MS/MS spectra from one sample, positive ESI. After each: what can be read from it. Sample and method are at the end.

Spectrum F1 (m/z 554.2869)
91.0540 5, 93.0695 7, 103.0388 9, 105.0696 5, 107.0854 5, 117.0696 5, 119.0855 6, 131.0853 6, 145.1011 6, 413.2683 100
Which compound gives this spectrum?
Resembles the [M+H]+ spectrum of LPE 22:6 (m/z 526.2928); the precursor differs by +CO. (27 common, 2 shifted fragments) Likely C28H44NO8P, observed as [M+H]+. Treat the relationship as a lead only. Elutes at 6.8 min.
Fragment ions: 91.0540 = C7H7+ | 93.0695 = C7H9+ | 105.0696 = C8H9+ | 107.0854 = C8H11+ | 117.0696 = C9H9+ | 119.0855 = C9H11+ | 131.0853 = C10H11+ | 145.1011 = C11H13+ | 413.2683 = C26H37O4+

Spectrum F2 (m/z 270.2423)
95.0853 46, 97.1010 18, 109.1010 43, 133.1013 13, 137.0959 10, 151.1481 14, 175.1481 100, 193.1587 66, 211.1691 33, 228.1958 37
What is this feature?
The ion is C16H32NO2+. Confidence 0.99. Elutes at 9.8 min.
Fragment ions: 95.0853 = C7H11+ | 97.1010 = C7H13+ | 109.1010 = C8H13+ | 133.1013 = C10H13+ | 137.0959 = C9H13O+ | 151.1481 = C11H19+ | 175.1481 = C13H19+ (loss of C3H13NO2) | 193.1587 = C13H21O+ (loss of C3H11NO) | 211.1691 = C13H23O2+ (loss of C3H9N) | 228.1958 = C13H26NO2+ (loss of C3H6)

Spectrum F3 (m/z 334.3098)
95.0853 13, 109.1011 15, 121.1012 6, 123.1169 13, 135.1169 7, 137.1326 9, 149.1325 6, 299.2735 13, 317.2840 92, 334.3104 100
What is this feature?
The ion is C22H40NO+. Confidence 1.00. Elutes at 10.5 min.
Fragment ions: 95.0853 = C7H11+ | 109.1011 = C8H13+ | 121.1012 = C9H13+ | 123.1169 = C9H15+ | 135.1169 = C10H15+ | 137.1326 = C10H17+ | 149.1325 = C11H17+ | 299.2735 = C22H35+ (loss of H2O + NH3) | 317.2840 = C22H37O+ (loss of NH3) | 334.3104 = C22H40NO+ (precursor)

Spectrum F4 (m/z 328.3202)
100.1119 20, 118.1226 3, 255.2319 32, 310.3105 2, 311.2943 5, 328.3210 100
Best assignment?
Ion C20H42NO2+, likely [M+H]+ of C20H41NO2; structure open. Likely class: Fatty Acyls. Confidence 0.99. Elutes at 10.9 min.
Ranked candidates for C20H41NO2 [M+H]+: 0.48 2-(diethylamino)ethyl tetradecanoate, CCCCCCCCCCCCCC(=O)OCCN(CC)CC | 0.52 something else
Fragment ions: 100.1119 = C6H14N+ | 118.1226 = C6H16NO+ | 255.2319 = C16H31O2+ (loss of C4H11N) | 310.3105 = C20H40NO+ (loss of H2O) | 311.2943 = C20H39O2+ (loss of NH3) | 328.3210 = C20H42NO2+ (precursor)

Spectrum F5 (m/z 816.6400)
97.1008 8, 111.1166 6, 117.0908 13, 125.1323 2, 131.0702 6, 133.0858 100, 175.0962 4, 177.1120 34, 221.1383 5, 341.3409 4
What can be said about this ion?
Ion C42H90NO13+, likely [M+NH4]+ of C42H86O13; structure open. Likely class: Organooxygen compounds. Confidence 0.93. Elutes at 11.6 min.
Ranked candidates for C42H86O13 [M+NH4]+: 0.49 CCCCCCCCCCCCCCCCCCOCCOCCOCCOCCOCCOCCOCCOCCOCCOCCOCCOCCO | 0.51 something else
Fragment ions: 97.1008 = C7H13+ | 111.1166 = C8H15+ | 117.0908 = C6H13O2+ | 131.0702 = C6H11O3+ | 133.0858 = C6H13O3+ | 175.0962 = C8H15O4+ | 177.1120 = C8H17O4+ | 221.1383 = C10H21O5+

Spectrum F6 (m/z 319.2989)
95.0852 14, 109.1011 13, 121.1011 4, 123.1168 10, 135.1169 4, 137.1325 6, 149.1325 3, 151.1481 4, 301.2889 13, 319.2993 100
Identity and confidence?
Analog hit: FA 18:2 | [M+H-H2O]+ | delta +56.0626 | +C4H8. 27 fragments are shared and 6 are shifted. That gives C22H39O+. Most simply C4H8 more (longer chain), position undetermined. The link is tentative. Elutes at 12.0 min.
Fragment ions: 95.0852 = C7H11+ | 109.1011 = C8H13+ | 121.1011 = C9H13+ | 123.1168 = C9H15+ | 135.1169 = C10H15+ | 137.1325 = C10H17+ | 149.1325 = C11H17+ | 151.1481 = C11H19+ | 301.2889 = C22H37+ (loss of H2O) | 319.2993 = C22H39O+ (precursor)

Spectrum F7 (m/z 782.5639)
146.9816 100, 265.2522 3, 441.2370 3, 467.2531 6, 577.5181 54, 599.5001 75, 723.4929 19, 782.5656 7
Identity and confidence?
The ion is C42H82NNaO8P+. Likely class: Glycerophospholipids. Confidence 0.97. Elutes at 20.4 min.
Fragment ions: 146.9816 = C2H5NaO4P+ | 467.2531 = C23H41NaO6P+ | 577.5181 = C37H69O4+ | 599.5001 = C37H68NaO4+ | 723.4929 = C39H73NaO8P+ (loss of C3H9N) | 782.5656 = C42H82NNaO8P+ (precursor)

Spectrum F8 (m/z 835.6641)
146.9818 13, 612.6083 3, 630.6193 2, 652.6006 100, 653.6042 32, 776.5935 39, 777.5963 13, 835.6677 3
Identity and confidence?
Ion C47H93N2NaO6P+, likely [M+Na]+ of C47H93N2O6P; structure open. Likely class: Sphingolipids. Confidence 0.95. Elutes at 23.1 min.
Fragment ions: 146.9818 = C2H5NaO4P+ | 776.5935 = C44H84NNaO6P+ (loss of C3H9N) | 835.6677 = C47H93N2NaO6P+ (precursor)

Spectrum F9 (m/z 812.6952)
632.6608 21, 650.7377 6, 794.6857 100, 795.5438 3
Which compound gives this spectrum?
The ion is C48H94NO8+. Confidence 0.90. Elutes at 24.4 min.
Fragment ions: 794.6857 = C48H92NO7+ (loss of H2O)

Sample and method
Instrument: LTQ Velos ETD
Study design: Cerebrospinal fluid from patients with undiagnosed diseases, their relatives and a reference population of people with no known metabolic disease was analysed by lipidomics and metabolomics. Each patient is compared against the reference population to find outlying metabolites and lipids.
Method: LC-MS/MS lipidomics, positive mode
Run type: pooled QC
Data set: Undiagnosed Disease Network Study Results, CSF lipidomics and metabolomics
